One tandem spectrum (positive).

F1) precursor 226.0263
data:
  117.0549: 0.05
  119.0360: 0.05
  131.0374: 0.08
  132.0445: 0.63  # C8H6NO+ loss of C2H3ClO2
  133.0493: 0.05
  146.0607: 0.12  # C9H8NO+ loss of CHClO2
  147.0676: 1.00  # C9H9NO+•
  153.0090: 0.15
  155.0062: 0.05
  164.9988: 0.11
  166.0059: 0.15  # C8H5ClNO+ loss of C2H4O2
  173.0465: 0.06
  176.0359: 0.10
  180.0214: 0.41  # C9H7ClNO+ loss of CH2O2
  181.0274: 0.15
  182.0172: 0.08
  182.0339: 0.07
  191.0582: 0.15  # C10H9NO3+•
  192.9909: 0.11
  208.0168: 0.40  # C10H7ClNO2+ loss of H2O
  210.0131: 0.11
  226.0260: 0.10  # C10H9ClNO3+ (precursor)
ID: Ion C10H9ClNO3+, likely [M+H]+ of C10H8ClNO3; structure open. Retention time: 3.9 min.
Structure candidates for C10H8ClNO3 [M+H]+, most likely first: 6-chloro-5-methoxy-1H-indole-2-carboxylic acid, COc1cc2cc(C(=O)O)[nH]c2cc1Cl (36%) | not listed (64%)

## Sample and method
Source given for the study: food metagenome
Acquired on: maXis
Preparation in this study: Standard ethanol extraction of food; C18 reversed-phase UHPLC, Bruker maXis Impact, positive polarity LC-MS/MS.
Method: C18 RP-UHPLC, positive polarity, maXis Impact
Material: food
Food item: fava bean from veggie dish
Extract: ethanol
Data set: GFOP - Food - Plate9 complex
Tags: Global FoodOmics, GFOP, food, complex, metabolome, microbiome
MassIVE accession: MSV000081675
